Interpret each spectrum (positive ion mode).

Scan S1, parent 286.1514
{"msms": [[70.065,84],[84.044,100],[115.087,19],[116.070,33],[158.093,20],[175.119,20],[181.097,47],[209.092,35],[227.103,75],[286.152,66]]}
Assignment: C11H20N5O4+; most likely C11H19N5O4 as [M+H]+. No structure assigned. Likely class: Carboxylic acids and derivatives. Elutes at 1.5 min.
Structure candidates for C11H19N5O4 [M+H]+, most likely first: NC(N)=NCCCC(NC(=O)C1CCC(=O)N1)C(=O)O, p=0.16; something else, p=0.84
Peak assignments: 286.152 C11H20N5O4+ precursor; 227.103 C10H15N2O4+ (loss of CH5N3); 209.092 C10H13N2O3+ (loss of CH7N3O); 181.097 C9H13N2O2+; 175.119 C6H15N4O2+; 158.093 C6H12N3O2+; 116.070 C5H10NO2+; 115.087 C5H11N2O+; 84.044 C4H6NO+; 70.065 C4H8N+

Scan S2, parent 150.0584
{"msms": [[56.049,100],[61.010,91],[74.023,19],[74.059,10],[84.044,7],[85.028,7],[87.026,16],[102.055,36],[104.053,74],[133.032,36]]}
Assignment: [M+H]+, C5H11NO2S, CSCCC(N)C(=O)O, Methionine [level 2]. Compound class: Organic acids and derivatives / Carboxylic acids and derivatives. Elutes at 1.4 min.
Peak assignments: 133.032 C5H9O2S+ (loss of NH3); 104.053 C4H10NS+ (loss of CH2O2); 102.055 C4H8NO2+ (loss of CH4S); 87.026 C4H7S+ (loss of CH5NO2); 85.028 C4H5O2+ (loss of CH7NS); 84.044 C4H6NO+ (loss of CH6OS); 74.059 C3H8NO+ (loss of C2H4OS); 74.023 C2H4NO2+ (loss of C3H8S); 61.010 C2H5S+ (loss of C3H7NO2); 56.049 C3H6N+ (loss of C2H6O2S)

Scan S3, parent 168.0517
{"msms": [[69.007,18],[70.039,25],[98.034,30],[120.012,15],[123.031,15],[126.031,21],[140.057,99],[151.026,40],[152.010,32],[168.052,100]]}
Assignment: C5H6N5O2+; most likely C5H5N5O2 as [M+H]+. No structure assigned. Elutes at 1.7 min.
Structure candidates for C5H5N5O2 [M+H]+, most likely first: 8-Hydroxy-guanine, Nc1nc(=O)c2[nH]c(=O)[nH]c2[nH]1, p=0.10; something else, p=0.90
Peak assignments: 168.052 C5H6N5O2+ precursor; 151.026 C5H3N4O2+ (loss of NH3); 126.031 C4H4N3O2+ (loss of CH2N2); 123.031 C4H3N4O+ (loss of CH3NO); 98.034 C3H4N3O+ (loss of C2H2N2O)

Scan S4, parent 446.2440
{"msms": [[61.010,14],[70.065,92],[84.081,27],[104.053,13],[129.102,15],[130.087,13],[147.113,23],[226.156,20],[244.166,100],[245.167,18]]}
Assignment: C19H36N5O5S+; most likely C19H35N5O5S as [M+H]+. No structure assigned. Likely class: Polypeptides. Elutes at 1.5 min.
Structure candidates for C19H35N5O5S [M+H]+, most likely first: CSCCC(N)C(=O)NC(C)C(=O)N1CCCC1C(=O)NC(CCCCN)C(=O)O (in silico), p=0.23; something else, p=0.77
Peak assignments: 244.166 C11H22N3O3+; 147.113 C6H15N2O2+; 130.087 C6H12NO2+; 129.102 C6H13N2O+; 104.053 C4H10NS+; 84.081 C5H10N+; 70.065 C4H8N+; 61.010 C2H5S+

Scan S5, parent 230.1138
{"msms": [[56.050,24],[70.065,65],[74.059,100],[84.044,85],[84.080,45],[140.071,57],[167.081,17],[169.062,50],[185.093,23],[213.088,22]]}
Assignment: The ion is C9H16N3O4+. Elutes at 1.4 min.
Peak assignments: 185.093 C8H13N2O3+ (loss of CH3NO); 169.062 C7H9N2O3+ (loss of C2H7NO); 167.081 C8H11N2O2+ (loss of CH5NO2); 140.071 C7H10NO2+ (loss of C2H6N2O2); 84.080 C5H10N+; 84.044 C4H6NO+; 74.059 C3H8NO+; 70.065 C4H8N+; 56.050 C3H6N+

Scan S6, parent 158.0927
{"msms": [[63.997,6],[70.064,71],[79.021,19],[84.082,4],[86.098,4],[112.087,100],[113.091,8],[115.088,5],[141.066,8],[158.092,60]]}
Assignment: C6H12N3O2+; most likely C6H11N3O2 as [M+H]+. No structure assigned. Likely class: Carboxylic acids and derivatives. Elutes at 1.5 min.
Structure candidates for C6H11N3O2 [M+H]+, most likely first: 2-amino-5-(cyanoamino)pentanoic acid, N#CNCCCC(N)C(=O)O, p=0.30; NC1=NCCCC(C(=O)O)N1, p=0.23; 2-amino-2-(propyliminomethylimino)acetic acid, CCCN=CN=C(N)C(=O)O, p=0.04; something else, p=0.43
Peak assignments: 158.092 C6H12N3O2+ precursor; 141.066 C6H9N2O2+ (loss of NH3); 112.087 C5H10N3+ (loss of CH2O2); 70.064 C4H8N+ (loss of C2H4N2O2)

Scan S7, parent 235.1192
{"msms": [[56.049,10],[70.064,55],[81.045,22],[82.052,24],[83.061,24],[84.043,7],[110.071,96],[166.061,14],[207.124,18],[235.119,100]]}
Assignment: Neutral formula C11H14N4O2 ([M+H]+); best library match Cyclo(his-pro), SMILES N1C(=O)C2CCCN2C(=O)C1Cc1cnc[nH]1. No standard was run, so an isomer is possible. Belongs to Organic acids and derivatives > Carboxylic acids and derivatives. Elutes at 1.6 min.
Peak assignments: 235.119 C11H15N4O2+ precursor; 207.124 C10H15N4O+ (loss of CO); 166.061 C7H8N3O2+ (loss of C4H7N); 110.071 C5H8N3+; 83.061 C4H7N2+; 81.045 C4H5N2+; 70.064 C4H8N+; 56.049 C3H6N+

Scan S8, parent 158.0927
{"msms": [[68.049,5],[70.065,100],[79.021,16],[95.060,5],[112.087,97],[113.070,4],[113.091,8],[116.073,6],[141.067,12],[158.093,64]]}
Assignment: C6H12N3O2+; most likely C6H11N3O2 as [M+H]+. No structure assigned. Likely class: Carboxylic acids and derivatives. Elutes at 1.5 min.
Structure candidates for C6H11N3O2 [M+H]+, most likely first: 2-amino-5-(cyanoamino)pentanoic acid, N#CNCCCC(N)C(=O)O, p=0.30; NC1=NCCCC(C(=O)O)N1, p=0.23; 2-amino-2-(propyliminomethylimino)acetic acid, CCCN=CN=C(N)C(=O)O, p=0.04; something else, p=0.43
Peak assignments: 158.093 C6H12N3O2+ precursor; 141.067 C6H9N2O2+ (loss of NH3); 113.070 C5H9N2O+ (loss of CH3NO); 112.087 C5H10N3+ (loss of CH2O2); 95.060 C5H7N2+ (loss of CH5NO2); 70.065 C4H8N+ (loss of C2H4N2O2); 68.049 C4H6N+ (loss of C2H6N2O2)

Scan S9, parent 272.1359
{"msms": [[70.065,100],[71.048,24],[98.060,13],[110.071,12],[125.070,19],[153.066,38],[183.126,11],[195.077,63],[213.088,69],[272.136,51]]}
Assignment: C10H18N5O4+; most likely C10H17N5O4 as [M+H]+. No structure assigned. Likely class: Carboxylic acids and derivatives. Elutes at 1.4 min.
Structure candidates for C10H17N5O4 [M+H]+, most likely first: cyclo(L-arginyl-aspartyl), N=C(N)NCCCC1NC(=O)C(CC(=O)O)NC1=O, p=0.39; something else, p=0.61
Peak assignments: 272.136 C10H18N5O4+ precursor; 213.088 C9H13N2O4+ (loss of CH5N3); 195.077 C9H11N2O3+ (loss of CH7N3O); 153.066 C7H9N2O2+; 125.070 C6H9N2O+; 110.071 C5H8N3+; 98.060 C5H8NO+; 70.065 C4H8N+

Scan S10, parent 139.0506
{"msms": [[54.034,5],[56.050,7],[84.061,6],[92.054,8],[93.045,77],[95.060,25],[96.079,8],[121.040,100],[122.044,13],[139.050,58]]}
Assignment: Putatively Urocanic acid (C6H6N2O2, [M+H]+): O=C(O)C=Cc1c[nH]cn1 Regioisomers cannot be ruled out by MS2. Belongs to Organoheterocyclic compounds / Azoles. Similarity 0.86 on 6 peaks. Elutes at 1.6 min.
Peak assignments: 139.050 C6H7N2O2+ precursor; 121.040 C6H5N2O+ (loss of H2O); 95.060 C5H7N2+ (loss of CO2); 93.045 C5H5N2+ (loss of CH2O2)

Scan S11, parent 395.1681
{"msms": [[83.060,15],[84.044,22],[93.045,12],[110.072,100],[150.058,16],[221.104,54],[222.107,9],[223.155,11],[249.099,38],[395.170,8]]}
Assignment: C16H23N6O6+; most likely C16H22N6O6 as [M+H]+. No structure assigned. Elutes at 1.6 min.
Structure candidates, most likely first: NC(=O)CCC(NC(=O)C(Cc1cnc[nH]1)NC(=O)C1CCC(=O)N1)C(=O)O as [M+H]+ (in silico), p=0.15; NC(=O)CCC(NC(=O)C(Cc1cnc[nH]1)NC(=O)C(N)CCC(=O)O)C(=O)O as [M+H-H2O]+, p=0.05; something else, p=0.80
Peak assignments: 395.170 C16H23N6O6+ precursor; 249.099 C11H13N4O3+; 221.104 C10H13N4O2+; 110.072 C5H8N3+; 93.045 C5H5N2+; 84.044 C4H6NO+; 83.060 C4H7N2+

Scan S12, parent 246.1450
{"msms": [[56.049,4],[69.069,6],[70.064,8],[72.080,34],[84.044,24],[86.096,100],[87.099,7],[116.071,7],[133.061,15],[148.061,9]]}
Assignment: C10H20N3O4+; most likely C10H19N3O4 as [M+H]+. No structure assigned. Likely class: Carboxylic acids and derivatives. Elutes at 1.7 min.
Structure candidates for C10H19N3O4 [M+H]+, most likely first: Ile-Asn, CCC(C)C(N)C(=O)NC(CC(N)=O)C(=O)O, p=0.30; leucylasparagine, CC(C)CC(N)C(=O)NC(CC(N)=O)C(=O)O, p=0.10; something else, p=0.60
Peak assignments: 148.061 C5H10NO4+ (loss of C5H10N2); 133.061 C4H9N2O3+; 116.071 C5H10NO2+; 86.096 C5H12N+; 84.044 C4H6NO+; 72.080 C4H10N+; 70.064 C4H8N+; 69.069 C5H9+; 56.049 C3H6N+

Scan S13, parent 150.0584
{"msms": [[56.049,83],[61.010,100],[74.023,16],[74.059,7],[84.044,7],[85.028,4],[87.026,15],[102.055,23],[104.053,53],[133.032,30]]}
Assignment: C5H11NO2S, seen as [M+H]+. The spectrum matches Methionine, OC(=O)C(N)CCSC (MSI level 2). (Organic acids and derivatives > Carboxylic acids and derivatives). Elutes at 1.4 min.
Peak assignments: 133.032 C5H9O2S+ (loss of NH3); 104.053 C4H10NS+ (loss of CH2O2); 102.055 C4H8NO2+ (loss of CH4S); 87.026 C4H7S+ (loss of CH5NO2); 85.028 C4H5O2+ (loss of CH7NS); 84.044 C4H6NO+ (loss of CH6OS); 74.059 C3H8NO+ (loss of C2H4OS); 74.023 C2H4NO2+ (loss of C3H8S); 61.010 C2H5S+ (loss of C3H7NO2); 56.049 C3H6N+ (loss of C2H6O2S)

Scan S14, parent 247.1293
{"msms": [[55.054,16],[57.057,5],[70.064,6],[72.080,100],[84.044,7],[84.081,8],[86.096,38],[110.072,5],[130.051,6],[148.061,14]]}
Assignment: [M+H]+ of C10H18N2O5. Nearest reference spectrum Val-Glu, CC(C)C(N)C(=O)NC(CCC(=O)O)C(=O)O; the fit is partial, so an isomer is as likely. (Carboxylic acids and derivatives). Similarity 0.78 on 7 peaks. Elutes at 1.4 min.
Peak assignments: 148.061 C5H10NO4+ (loss of C5H9NO); 130.051 C5H8NO3+; 84.044 C4H6NO+; 72.080 C4H10N+; 55.054 C4H7+

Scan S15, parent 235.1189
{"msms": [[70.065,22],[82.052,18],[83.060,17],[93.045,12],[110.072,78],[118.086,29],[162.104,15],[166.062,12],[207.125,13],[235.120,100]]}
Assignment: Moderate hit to Cyclo(his-pro), O=C1NC(Cc2cnc[nH]2)C(=O)N2CCCC12; C11H14N4O2 as [M+H]+. The formula is firmer than the structure. Class: Organic acids and derivatives > Carboxylic acids and derivatives. Elutes at 1.5 min.
Peak assignments: 235.120 C11H15N4O2+ precursor; 207.125 C10H15N4O+ (loss of CO); 166.062 C7H8N3O2+ (loss of C4H7N); 162.104 C9H12N3+ (loss of C2H3NO2); 110.072 C5H8N3+; 93.045 C5H5N2+; 83.060 C4H7N2+; 70.065 C4H8N+

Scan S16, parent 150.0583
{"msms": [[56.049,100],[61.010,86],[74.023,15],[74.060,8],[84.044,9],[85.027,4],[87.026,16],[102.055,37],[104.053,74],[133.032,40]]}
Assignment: [M+H]+ of Methionine (C5H11NO2S); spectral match. C(CC(N)C(=O)O)SC. Compound class: Carboxylic acids and derivatives. Elutes at 1.6 min.
Peak assignments: 133.032 C5H9O2S+ (loss of NH3); 104.053 C4H10NS+ (loss of CH2O2); 102.055 C4H8NO2+ (loss of CH4S); 87.026 C4H7S+ (loss of CH5NO2); 84.044 C4H6NO+ (loss of CH6OS); 74.060 C3H8NO+ (loss of C2H4OS); 74.023 C2H4NO2+ (loss of C3H8S); 61.010 C2H5S+ (loss of C3H7NO2); 56.049 C3H6N+ (loss of C2H6O2S)

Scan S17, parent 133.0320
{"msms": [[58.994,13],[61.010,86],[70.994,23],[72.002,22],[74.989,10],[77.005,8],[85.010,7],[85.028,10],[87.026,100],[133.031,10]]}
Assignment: C5H9O2S+; most likely C5H8O2S as [M+H]+. No structure assigned. Elutes at 1.4 min.
Structure candidates for C5H8O2S [M+H]+, most likely first: 3-methylsulfanyloxolan-2-one, CSC1CCOC1=O, p=0.42; something else, p=0.58
Peak assignments: 133.031 C5H9O2S+ precursor; 87.026 C4H7S+ (loss of CH2O2); 85.028 C4H5O2+ (loss of CH4S); 77.005 C2H5OS+ (loss of C3H4O); 74.989 C2H3OS+ (loss of C3H6O); 70.994 C3H3S+ (loss of C2H6O2); 61.010 C2H5S+ (loss of C3H4O2); 58.994 C2H3S+ (loss of C3H6O2)

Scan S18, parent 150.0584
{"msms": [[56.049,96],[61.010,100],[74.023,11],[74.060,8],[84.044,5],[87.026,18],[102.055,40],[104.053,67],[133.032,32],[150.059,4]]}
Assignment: Neutral formula C5H11NO2S ([M+H]+); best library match Methionine, SMILES CSCCC(N)C(=O)O. (Organic acids and derivatives / Carboxylic acids and derivatives). Elutes at 1.6 min.
Peak assignments: 150.059 C5H12NO2S+ precursor; 133.032 C5H9O2S+ (loss of NH3); 104.053 C4H10NS+ (loss of CH2O2); 102.055 C4H8NO2+ (loss of CH4S); 87.026 C4H7S+ (loss of CH5NO2); 84.044 C4H6NO+ (loss of CH6OS); 74.060 C3H8NO+ (loss of C2H4OS); 74.023 C2H4NO2+ (loss of C3H8S); 61.010 C2H5S+ (loss of C3H7NO2); 56.049 C3H6N+ (loss of C2H6O2S)

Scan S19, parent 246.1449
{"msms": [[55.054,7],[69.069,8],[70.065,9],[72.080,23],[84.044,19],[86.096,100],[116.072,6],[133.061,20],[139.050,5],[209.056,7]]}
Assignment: C10H20N3O4+; most likely C10H19N3O4 as [M+H]+. No structure assigned. Likely class: Carboxylic acids and derivatives. Elutes at 1.7 min.
Structure candidates for C10H19N3O4 [M+H]+, most likely first: Ile-Asn, CCC(C)C(N)C(=O)NC(CC(N)=O)C(=O)O, p=0.30; leucylasparagine, CC(C)CC(N)C(=O)NC(CC(N)=O)C(=O)O, p=0.10; something else, p=0.60
Peak assignments: 133.061 C4H9N2O3+; 116.072 C5H10NO2+; 86.096 C5H12N+; 84.044 C4H6NO+; 72.080 C4H10N+; 70.065 C4H8N+; 55.054 C4H7+

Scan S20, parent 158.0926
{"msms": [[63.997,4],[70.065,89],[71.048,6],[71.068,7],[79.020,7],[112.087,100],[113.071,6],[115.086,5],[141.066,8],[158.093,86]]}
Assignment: The ion is C6H12N3O2+. Likely class: Carboxylic acids and derivatives. Elutes at 1.5 min.
Peak assignments: 158.093 C6H12N3O2+ precursor; 141.066 C6H9N2O2+ (loss of NH3); 115.086 C5H11N2O+ (loss of HNCO); 113.071 C5H9N2O+ (loss of CH3NO); 112.087 C5H10N3+ (loss of CH2O2); 70.065 C4H8N+ (loss of C2H4N2O2)

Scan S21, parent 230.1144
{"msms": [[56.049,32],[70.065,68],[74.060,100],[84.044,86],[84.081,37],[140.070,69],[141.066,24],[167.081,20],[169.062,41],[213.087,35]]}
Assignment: The ion is C9H16N3O4+. Elutes at 1.4 min.
Peak assignments: 213.087 C9H13N2O4+ (loss of NH3); 169.062 C7H9N2O3+ (loss of C2H7NO); 167.081 C8H11N2O2+ (loss of CH5NO2); 141.066 C6H9N2O2+ (loss of C3H7NO2); 140.070 C7H10NO2+ (loss of C2H6N2O2); 84.081 C5H10N+; 84.044 C4H6NO+; 74.060 C3H8NO+; 70.065 C4H8N+; 56.049 C3H6N+

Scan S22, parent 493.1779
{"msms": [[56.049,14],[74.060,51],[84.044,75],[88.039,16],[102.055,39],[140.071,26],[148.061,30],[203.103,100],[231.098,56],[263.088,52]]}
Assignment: C18H29N4O12+; most likely C18H28N4O12 as [M+H]+. No structure assigned. Likely class: Polypeptides. Elutes at 1.7 min.
Structure candidates for C18H28N4O12 [M+H]+, most likely first: CC(O)C(N)C(=O)NC(CCC(=O)O)C(=O)NC(CC(=O)O)C(=O)NC(CCC(=O)O)C(=O)O (in silico), p=0.18; something else, p=0.82
Peak assignments: 263.088 C9H15N2O7+; 231.098 C9H15N2O5+; 203.103 C8H15N2O4+; 148.061 C5H10NO4+; 140.071 C7H10NO2+; 102.055 C4H8NO2+; 88.039 C3H6NO2+; 84.044 C4H6NO+; 74.060 C3H8NO+; 56.049 C3H6N+

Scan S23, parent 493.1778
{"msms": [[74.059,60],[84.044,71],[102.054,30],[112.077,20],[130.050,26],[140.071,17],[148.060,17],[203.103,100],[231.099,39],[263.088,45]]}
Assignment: C18H29N4O12+; most likely C18H28N4O12 as [M+H]+. No structure assigned. Likely class: Polypeptides. Elutes at 1.7 min.
Structure candidates for C18H28N4O12 [M+H]+, most likely first: CC(O)C(N)C(=O)NC(CCC(=O)O)C(=O)NC(CC(=O)O)C(=O)NC(CCC(=O)O)C(=O)O (in silico), p=0.18; something else, p=0.82
Peak assignments: 263.088 C9H15N2O7+; 203.103 C8H15N2O4+; 148.060 C5H10NO4+; 140.071 C7H10NO2+; 130.050 C5H8NO3+; 102.054 C4H8NO2+; 84.044 C4H6NO+

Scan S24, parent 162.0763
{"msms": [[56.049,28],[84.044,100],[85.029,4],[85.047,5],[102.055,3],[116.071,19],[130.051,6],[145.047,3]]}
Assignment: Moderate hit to Glutamic acid gamma methyl ester, COC(=O)CCC(N)C(=O)O; C6H11NO4 as [M+H]+. The formula is firmer than the structure. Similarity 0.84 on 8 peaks. Elutes at 1.4 min.
Peak assignments: 116.071 C5H10NO2+ (loss of CH2O2); 102.055 C4H8NO2+ (loss of C2H4O2); 85.029 C4H5O2+ (loss of C2H7NO2); 84.044 C4H6NO+ (loss of C2H6O3); 56.049 C3H6N+

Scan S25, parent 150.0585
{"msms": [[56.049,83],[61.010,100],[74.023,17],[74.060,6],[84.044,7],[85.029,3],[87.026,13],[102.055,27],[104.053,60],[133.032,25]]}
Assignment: C5H11NO2S, seen as [M+H]+. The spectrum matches Methionine, CSCCC(N)C(=O)O (MSI level 2). Belongs to Organic acids and derivatives / Carboxylic acids and derivatives. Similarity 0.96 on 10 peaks. Elutes at 1.4 min.
Peak assignments: 133.032 C5H9O2S+ (loss of NH3); 104.053 C4H10NS+ (loss of CH2O2); 102.055 C4H8NO2+ (loss of CH4S); 87.026 C4H7S+ (loss of CH5NO2); 85.029 C4H5O2+ (loss of CH7NS); 84.044 C4H6NO+ (loss of CH6OS); 74.060 C3H8NO+ (loss of C2H4OS); 74.023 C2H4NO2+ (loss of C3H8S); 61.010 C2H5S+ (loss of C3H7NO2); 56.049 C3H6N+ (loss of C2H6O2S)

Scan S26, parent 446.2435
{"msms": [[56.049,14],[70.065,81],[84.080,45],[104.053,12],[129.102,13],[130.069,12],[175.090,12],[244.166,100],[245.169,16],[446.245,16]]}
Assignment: C19H36N5O5S+; most likely C19H35N5O5S as [M+H]+. No structure assigned. Likely class: Polypeptides. Elutes at 1.5 min.
Structure candidates for C19H35N5O5S [M+H]+, most likely first: CSCCC(N)C(=O)NC(C)C(=O)N1CCCC1C(=O)NC(CCCCN)C(=O)O (in silico), p=0.23; something else, p=0.77
Peak assignments: 446.245 C19H36N5O5S+ precursor; 244.166 C11H22N3O3+; 175.090 C7H15N2OS+; 130.069 C6H12NS+; 129.102 C6H13N2O+; 104.053 C4H10NS+; 84.080 C5H10N+; 70.065 C4H8N+; 56.049 C3H6N+

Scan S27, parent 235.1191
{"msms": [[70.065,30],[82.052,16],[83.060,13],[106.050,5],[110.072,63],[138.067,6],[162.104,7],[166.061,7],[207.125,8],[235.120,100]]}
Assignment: C11H14N4O2, seen as [M+H]+. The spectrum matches Cyclo(his-pro), O=C1NC(Cc2cnc[nH]2)C(=O)N2CCCC12 (MSI level 2). Belongs to Carboxylic acids and derivatives. Elutes at 1.6 min.
Peak assignments: 235.120 C11H15N4O2+ precursor; 166.061 C7H8N3O2+ (loss of C4H7N); 138.067 C6H8N3O+ (loss of C5H7NO); 110.072 C5H8N3+; 83.060 C4H7N2+; 70.065 C4H8N+

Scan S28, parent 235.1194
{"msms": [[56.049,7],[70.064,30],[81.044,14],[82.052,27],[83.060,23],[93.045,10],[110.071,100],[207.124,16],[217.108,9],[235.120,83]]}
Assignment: C11H14N4O2, [M+H]+: Cyclo(his-pro) or an isomer (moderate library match). O=C1NC(Cc2cnc[nH]2)C(=O)N2CCCC12. (Organic acids and derivatives > Carboxylic acids and derivatives). Elutes at 1.6 min.
Peak assignments: 235.120 C11H15N4O2+ precursor; 217.108 C11H13N4O+ (loss of H2O); 207.124 C10H15N4O+ (loss of CO); 110.071 C5H8N3+; 93.045 C5H5N2+; 83.060 C4H7N2+; 81.044 C4H5N2+; 70.064 C4H8N+; 56.049 C3H6N+

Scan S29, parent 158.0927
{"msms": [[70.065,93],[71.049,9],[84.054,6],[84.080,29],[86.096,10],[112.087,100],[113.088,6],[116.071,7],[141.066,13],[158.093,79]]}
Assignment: C6H12N3O2+; most likely C6H11N3O2 as [M+H]+. No structure assigned. Likely class: Carboxylic acids and derivatives. Elutes at 1.7 min.
Structure candidates for C6H11N3O2 [M+H]+, most likely first: 2-amino-5-(cyanoamino)pentanoic acid, N#CNCCCC(N)C(=O)O, p=0.30; NC1=NCCCC(C(=O)O)N1, p=0.23; 2-amino-2-(propyliminomethylimino)acetic acid, CCCN=CN=C(N)C(=O)O, p=0.04; something else, p=0.43
Peak assignments: 158.093 C6H12N3O2+ precursor; 141.066 C6H9N2O2+ (loss of NH3); 116.071 C5H10NO2+ (loss of CH2N2); 112.087 C5H10N3+ (loss of CH2O2); 86.096 C5H12N+ (loss of CN2O2); 84.080 C5H10N+ (loss of CH2N2O2); 71.049 C4H7O+ (loss of C2H5N3O); 70.065 C4H8N+ (loss of C2H4N2O2)

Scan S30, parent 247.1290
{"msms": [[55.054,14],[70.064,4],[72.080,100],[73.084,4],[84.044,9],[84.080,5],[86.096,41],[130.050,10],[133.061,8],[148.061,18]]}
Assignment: Tentative: Val-Glu (C10H18N2O5, [M+H]+), CC(C)C(N)C(=O)NC(CCC(=O)O)C(=O)O, or a close isomer. Compound class: Organic acids and derivatives > Carboxylic acids and derivatives. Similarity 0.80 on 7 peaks. Elutes at 1.4 min.
Peak assignments: 148.061 C5H10NO4+ (loss of C5H9NO); 130.050 C5H8NO3+; 84.044 C4H6NO+; 72.080 C4H10N+; 55.054 C4H7+

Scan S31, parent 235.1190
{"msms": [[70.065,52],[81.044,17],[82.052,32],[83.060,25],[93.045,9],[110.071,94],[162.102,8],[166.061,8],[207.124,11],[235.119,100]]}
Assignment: Level 2: Cyclo(his-pro) | C11H14N4O2 | [M+H]+ | O=C1NC(Cc2cnc[nH]2)C(=O)N2CCCC12. Class: Carboxylic acids and derivatives. Elutes at 1.7 min.
Peak assignments: 235.119 C11H15N4O2+ precursor; 207.124 C10H15N4O+ (loss of CO); 166.061 C7H8N3O2+ (loss of C4H7N); 162.102 C9H12N3+ (loss of C2H3NO2); 110.071 C5H8N3+; 93.045 C5H5N2+; 83.060 C4H7N2+; 81.044 C4H5N2+; 70.065 C4H8N+

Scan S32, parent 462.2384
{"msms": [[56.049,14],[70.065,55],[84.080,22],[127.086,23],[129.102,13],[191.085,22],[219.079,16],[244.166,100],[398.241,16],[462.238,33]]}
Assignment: C19H36N5O6S+; most likely C19H35N5O6S as [M+H]+. No structure assigned. Likely class: Polypeptides. Elutes at 1.4 min.
Structure candidates for C19H35N5O6S [M+H]+, most likely first: CC(NC(=O)C(N)CCS(C)=O)C(=O)N1CCCC1C(=O)NC(CCCCN)C(=O)O (in silico), p=0.13; something else, p=0.87
Peak assignments: 462.238 C19H36N5O6S+ precursor; 398.241 C18H32N5O5+ (loss of CH4OS); 244.166 C11H22N3O3+; 129.102 C6H13N2O+; 127.086 C6H11N2O+; 84.080 C5H10N+; 70.065 C4H8N+; 56.049 C3H6N+

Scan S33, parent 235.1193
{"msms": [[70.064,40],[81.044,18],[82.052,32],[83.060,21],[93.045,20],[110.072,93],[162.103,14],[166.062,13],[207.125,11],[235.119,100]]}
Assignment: Neutral formula C11H14N4O2 ([M+H]+); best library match Cyclo(his-pro), SMILES O=C1NC(Cc2cnc[nH]2)C(=O)N2CCCC12. No standard was run, so an isomer is possible. (Organic acids and derivatives > Carboxylic acids and derivatives). Elutes at 1.7 min.
Peak assignments: 235.119 C11H15N4O2+ precursor; 207.125 C10H15N4O+ (loss of CO); 166.062 C7H8N3O2+ (loss of C4H7N); 162.103 C9H12N3+ (loss of C2H3NO2); 110.072 C5H8N3+; 93.045 C5H5N2+; 83.060 C4H7N2+; 81.044 C4H5N2+; 70.064 C4H8N+

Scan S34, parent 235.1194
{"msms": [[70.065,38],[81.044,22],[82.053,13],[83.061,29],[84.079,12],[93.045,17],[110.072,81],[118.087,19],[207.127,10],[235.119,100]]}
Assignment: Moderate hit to Cyclo(his-pro), O=C1NC(Cc2cnc[nH]2)C(=O)N2CCCC12; C11H14N4O2 as [M+H]+. The formula is firmer than the structure. Class: Organic acids and derivatives > Carboxylic acids and derivatives. Elutes at 1.6 min.
Peak assignments: 235.119 C11H15N4O2+ precursor; 110.072 C5H8N3+; 93.045 C5H5N2+; 83.061 C4H7N2+; 70.065 C4H8N+

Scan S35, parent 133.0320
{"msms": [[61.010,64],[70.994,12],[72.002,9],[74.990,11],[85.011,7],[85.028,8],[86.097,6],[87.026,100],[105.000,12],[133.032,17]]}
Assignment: C5H9O2S+; most likely C5H8O2S as [M+H]+. No structure assigned. Elutes at 1.4 min.
Structure candidates for C5H8O2S [M+H]+, most likely first: 3-methylsulfanyloxolan-2-one, CSC1CCOC1=O, p=0.42; something else, p=0.58
Peak assignments: 133.032 C5H9O2S+ precursor; 105.000 C3H5O2S+ (loss of C2H4); 87.026 C4H7S+ (loss of CH2O2); 85.028 C4H5O2+ (loss of CH4S); 85.011 C4H5S+ (loss of CH4O2); 74.990 C2H3OS+ (loss of C3H6O); 70.994 C3H3S+ (loss of C2H6O2); 61.010 C2H5S+ (loss of C3H4O2)

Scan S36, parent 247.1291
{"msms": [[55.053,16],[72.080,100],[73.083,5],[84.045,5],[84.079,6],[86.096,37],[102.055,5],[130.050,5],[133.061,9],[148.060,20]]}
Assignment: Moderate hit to Val-Glu, CC(C)C(N)C(=O)NC(CCC(=O)O)C(=O)O; C10H18N2O5 as [M+H]+. The formula is firmer than the structure. Compound class: Organic acids and derivatives / Carboxylic acids and derivatives. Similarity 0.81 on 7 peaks. Elutes at 1.6 min.
Peak assignments: 148.060 C5H10NO4+ (loss of C5H9NO); 130.050 C5H8NO3+; 102.055 C4H8NO2+; 84.045 C4H6NO+; 72.080 C4H10N+; 55.053 C4H7+

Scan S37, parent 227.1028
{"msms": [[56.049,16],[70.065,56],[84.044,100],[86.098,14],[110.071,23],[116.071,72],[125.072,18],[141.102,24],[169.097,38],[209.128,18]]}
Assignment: The ion is C10H15N2O4+. Likely class: Carboxylic acids and derivatives. Elutes at 1.7 min.
Structure candidates for C10H14N2O4 [M+H]+, most likely first: Carbidopa, CC(Cc1ccc(O)c(O)c1)(NN)C(=O)O, p=0.11; something else, p=0.89
Peak assignments: 169.097 C8H13N2O2+ (loss of C2H2O2); 141.102 C7H13N2O+ (loss of C3H2O3); 125.072 C6H9N2O+; 116.071 C5H10NO2+; 84.044 C4H6NO+; 70.065 C4H8N+; 56.049 C3H6N+

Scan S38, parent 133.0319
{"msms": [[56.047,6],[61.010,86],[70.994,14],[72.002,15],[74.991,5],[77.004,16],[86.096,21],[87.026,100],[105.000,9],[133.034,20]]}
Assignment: Unassigned. Elutes at 1.6 min.

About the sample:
Sample origin: Pseudomonas aeruginosa
Instrument: timsTOF Pro
Study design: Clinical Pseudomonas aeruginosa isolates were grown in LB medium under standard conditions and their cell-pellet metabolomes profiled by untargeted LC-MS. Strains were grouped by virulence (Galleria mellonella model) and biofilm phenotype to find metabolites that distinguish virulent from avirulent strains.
Sample metadata: strain: isolate F2030; extract: methanol; method: reversed-phase C18 LC-MS, ESI positive, timsTOF Pro; material: bacterial cell pellet; medium: LB medium; time: grown to OD600 about 2
Data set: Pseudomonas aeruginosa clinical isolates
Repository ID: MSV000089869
